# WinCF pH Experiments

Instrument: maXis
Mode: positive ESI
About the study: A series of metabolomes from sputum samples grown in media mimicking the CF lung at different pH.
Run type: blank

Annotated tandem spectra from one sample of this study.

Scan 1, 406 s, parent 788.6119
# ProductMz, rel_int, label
184.073, 1.00, 
606.548, 0.11, 
185.077, 0.11, 
605.552, 0.09, 
155.014, 0.08, 
319.212, 0.06, 
193.084, 0.06, 
604.567, 0.05, C39H74NO3+
267.269, 0.05, C18H35O+
153.159, 0.05, 
786.588, 0.05, 
422.780, 0.05, 
505.365, 0.05, C27H54O6P+
339.284, 0.05, 
ID: PC 36:1, C44H86NO8P, [M+H]+; phosphatidylcholine by its class-specific fragments. Only the total of carbons and double bonds is known.

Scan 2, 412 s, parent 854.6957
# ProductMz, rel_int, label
184.072, 1.00, 
854.683, 0.20, 
478.674, 0.16, 
756.519, 0.13, 
340.884, 0.13, 
186.078, 0.12, 
639.092, 0.12, 
320.905, 0.11, 
325.185, 0.11, 
579.541, 0.11, 
183.077, 0.11, C6H16O4P+
204.094, 0.11, 
235.113, 0.11, 
757.542, 0.11, 
ID: [M+H]+ of PC O-42:3, C50H96NO7P (rule-based lipid annotation).

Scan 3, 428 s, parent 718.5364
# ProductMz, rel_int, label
184.073, 1.00, 
577.520, 0.67, C37H69O4+
578.522, 0.36, 
239.234, 0.21, 
185.079, 0.12, 
579.532, 0.11, C37H71O4+
266.265, 0.08, 
103.075, 0.08, C5H11O2+
123.122, 0.08, 
579.607, 0.08, 
577.613, 0.08, 
580.514, 0.07, 
600.514, 0.06, C35H71NO4P+
450.993, 0.06, 
ID: Ion formula C39H77NO8P+; adduct and structure open. Class: Glycerophospholipids. (p = 1.00)

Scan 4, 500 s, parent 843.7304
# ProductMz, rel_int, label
184.072, 1.00, 
166.064, 0.10, C12H8N+
226.989, 0.10, 
723.492, 0.10, 
185.075, 0.10, 
704.659, 0.10, 
724.489, 0.10, 
580.528, 0.09, 
341.307, 0.09, 
366.142, 0.09, 
825.635, 0.09, 
138.051, 0.08, 
186.075, 0.08, 
565.566, 0.08, C36H73N2O2+
ID: Level 3: SM 44:1;O2 | C49H99N2O6P | [M+H]+. Only the total of carbons and double bonds is known.

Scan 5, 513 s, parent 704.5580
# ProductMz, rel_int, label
184.072, 1.00, 
253.260, 0.19, 
339.292, 0.17, C24H37N+•
340.287, 0.15, 
97.101, 0.15, C7H13+
127.146, 0.13, 
364.255, 0.12, 
184.015, 0.12, C7H7NO3P+
395.291, 0.11, C20H44O5P+
371.286, 0.11, 
309.300, 0.10, 
109.099, 0.10, 
605.552, 0.10, C39H73O4+ loss of H6NO3P
397.253, 0.10, 
ID: [M+H]+ of PC O-31:1, C39H78NO7P (rule-based lipid annotation).

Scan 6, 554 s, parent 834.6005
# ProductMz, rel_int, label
184.072, 1.00, 
494.565, 0.26, C34H72N+
495.568, 0.17, 
185.072, 0.14, 
480.515, 0.09, C32H66NO+
481.531, 0.08, C33H69O+
834.604, 0.08, precursor
207.999, 0.07, C5H7NO6P+
528.251, 0.06, 
221.136, 0.06, 
304.193, 0.05, 
246.301, 0.05, 
632.591, 0.05, 
832.611, 0.04, 
ID: phosphatidylcholine; PC 40:6; C48H84NO8P; [M+H]+. Only the total of carbons and double bonds is known.

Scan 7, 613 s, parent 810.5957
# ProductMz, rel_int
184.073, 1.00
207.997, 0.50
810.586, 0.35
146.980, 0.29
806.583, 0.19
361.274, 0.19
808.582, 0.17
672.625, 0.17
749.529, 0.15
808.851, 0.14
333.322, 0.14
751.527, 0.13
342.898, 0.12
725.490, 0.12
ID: No confident match or formula.

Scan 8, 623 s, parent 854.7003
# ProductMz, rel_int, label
184.072, 1.00, 
508.571, 0.22, 
531.172, 0.18, 
507.083, 0.14, 
851.880, 0.14, 
578.512, 0.14, C36H68NO4+
125.002, 0.13, 
184.098, 0.13, C9H14NO3+
758.562, 0.13, 
176.071, 0.12, C10H10NO2+
713.648, 0.12, 
201.045, 0.12, 
394.991, 0.12, 
419.302, 0.12, 
ID: ether phosphatidylcholine; PC O-42:3; C50H96NO7P; [M+H]+.

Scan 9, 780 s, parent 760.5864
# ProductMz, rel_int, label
184.072, 1.00, 
294.942, 0.25, 
185.082, 0.17, C9H13O4+
758.852, 0.16, 
359.858, 0.14, 
431.391, 0.14, 
348.008, 0.14, 
149.083, 0.14, C9H11NO+•
294.901, 0.14, 
356.923, 0.13, 
489.169, 0.12, 
483.545, 0.12, 
177.116, 0.12, 
181.039, 0.12, 
ID: Fragments are those of a phosphatidylcholine. Mass fits PC 34:1, C42H82NO8P, as [M+H]+.
